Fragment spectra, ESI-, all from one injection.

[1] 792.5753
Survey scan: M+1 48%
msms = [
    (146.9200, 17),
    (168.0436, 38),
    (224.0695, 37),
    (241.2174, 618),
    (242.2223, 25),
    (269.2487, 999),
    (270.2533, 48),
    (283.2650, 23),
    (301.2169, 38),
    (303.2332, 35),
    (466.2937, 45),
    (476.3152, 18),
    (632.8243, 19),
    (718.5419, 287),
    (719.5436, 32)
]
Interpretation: phosphatidylcholine; PC 15:0_17:0; C40H80NO8P; [M+CH3COO]-. Eluted at 12.2 min. Collision energy 30.
Peaks:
- 466.2937 = C22H45NO7P-
- 269.2487 = C17H33O2-
- 241.2174 = C15H29O2-

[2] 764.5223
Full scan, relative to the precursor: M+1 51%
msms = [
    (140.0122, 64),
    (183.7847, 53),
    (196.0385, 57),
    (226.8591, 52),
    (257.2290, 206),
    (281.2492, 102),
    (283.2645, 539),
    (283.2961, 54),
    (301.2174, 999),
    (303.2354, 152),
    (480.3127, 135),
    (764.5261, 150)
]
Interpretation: phosphatidylethanolamine; PE 18:0_20:5; C43H76NO8P; [M-H]-. Eluted at 12.1 min. Collision energy 30.
Peaks:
- 764.5261 = C43H75NO8P- (precursor)
- 301.2174 = C20H29O2-
- 283.2645 = C18H35O2-
- 281.2492 = C18H33O2-
- 196.0385 = C5H11NO5P-
- 140.0122 = C2H7NO4P-

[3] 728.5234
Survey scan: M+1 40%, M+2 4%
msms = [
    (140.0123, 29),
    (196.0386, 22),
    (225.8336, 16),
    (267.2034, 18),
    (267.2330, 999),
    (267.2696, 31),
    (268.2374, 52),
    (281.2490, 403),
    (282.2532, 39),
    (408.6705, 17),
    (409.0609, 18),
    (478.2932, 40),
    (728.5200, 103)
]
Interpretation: phosphatidylethanolamine; PE 17:1_18:1; C40H76NO8P; [M-H]-. Chain lengths come from the fragments; sn-positions and double-bond positions are open. Eluted at 12.4 min. Collision energy 30.
Peaks:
- 728.5200 = C40H75NO8P- (precursor)
- 281.2490 = C18H33O2-
- 267.2330 = C17H31O2-

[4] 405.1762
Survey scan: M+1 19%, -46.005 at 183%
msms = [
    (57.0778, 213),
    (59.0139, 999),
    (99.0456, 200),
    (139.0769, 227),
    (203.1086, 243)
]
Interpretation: Ion formula C18H29O10-; adduct and structure open. Eluted at 12.2 min. Collision energy 30.
Peaks:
- 203.1086 = C13H15O2-
- 139.0769 = C8H11O2-
- 99.0456 = C5H7O2-
- 59.0139 = C2H3O2-

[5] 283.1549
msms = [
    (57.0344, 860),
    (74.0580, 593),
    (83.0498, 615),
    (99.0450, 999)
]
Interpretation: Ion formula C15H23O5-; adduct and structure open. Eluted at 12.1 min. Collision energy 30.
Peaks:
- 99.0450 = C5H7O2- (C10H16O3 lost)
- 83.0498 = C5H7O-
- 57.0344 = C3H5O-

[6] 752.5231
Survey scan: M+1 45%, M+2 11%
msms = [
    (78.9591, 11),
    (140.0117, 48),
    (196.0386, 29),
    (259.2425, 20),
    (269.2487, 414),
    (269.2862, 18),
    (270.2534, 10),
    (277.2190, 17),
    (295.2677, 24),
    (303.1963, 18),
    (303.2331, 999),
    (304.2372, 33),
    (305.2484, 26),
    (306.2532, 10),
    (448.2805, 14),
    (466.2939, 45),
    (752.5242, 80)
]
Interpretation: Fragments are those of a phosphatidylethanolamine. Mass fits PE 17:0_20:4, C42H76NO8P, as [M-H]-. Eluted at 12.3 min. Collision energy 30.
Peaks:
- 752.5242 = C42H75NO8P- (precursor)
- 466.2939 = C22H45NO7P-
- 303.2331 = C20H31O2-
- 269.2487 = C17H33O2-
- 140.0117 = C2H7NO4P-

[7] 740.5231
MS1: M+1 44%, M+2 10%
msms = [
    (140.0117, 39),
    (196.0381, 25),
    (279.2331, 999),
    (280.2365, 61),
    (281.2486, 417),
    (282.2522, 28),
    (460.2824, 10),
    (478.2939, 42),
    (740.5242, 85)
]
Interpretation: Head-group and chain ions give phosphatidylethanolamine: PE 18:1_18:2, C41H76NO8P, [M-H]-. Eluted at 12.2 min. Collision energy 30.
Peaks:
- 740.5242 = C41H75NO8P- (precursor)
- 478.2939 = C23H45NO7P-
- 281.2486 = C18H33O2-
- 279.2331 = C18H31O2-

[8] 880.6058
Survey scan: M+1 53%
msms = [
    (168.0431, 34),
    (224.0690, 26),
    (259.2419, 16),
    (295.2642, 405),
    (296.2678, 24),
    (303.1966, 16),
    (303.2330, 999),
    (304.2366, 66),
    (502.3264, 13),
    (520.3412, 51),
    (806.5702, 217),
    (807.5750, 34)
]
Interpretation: Lipid: PC 19:1_20:4 (C47H84NO8P, [M+CH3COO]-). Eluted at 12.1 min. Collision energy 30.
Peaks:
- 806.5702 = C46H81NO8P- (C3H6O2 lost)
- 520.3412 = C26H51NO7P-
- 303.2330 = C20H31O2-
- 295.2642 = C19H35O2-

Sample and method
Acquired on: Thermo Orbitrap ID-X Tribrid
Preparation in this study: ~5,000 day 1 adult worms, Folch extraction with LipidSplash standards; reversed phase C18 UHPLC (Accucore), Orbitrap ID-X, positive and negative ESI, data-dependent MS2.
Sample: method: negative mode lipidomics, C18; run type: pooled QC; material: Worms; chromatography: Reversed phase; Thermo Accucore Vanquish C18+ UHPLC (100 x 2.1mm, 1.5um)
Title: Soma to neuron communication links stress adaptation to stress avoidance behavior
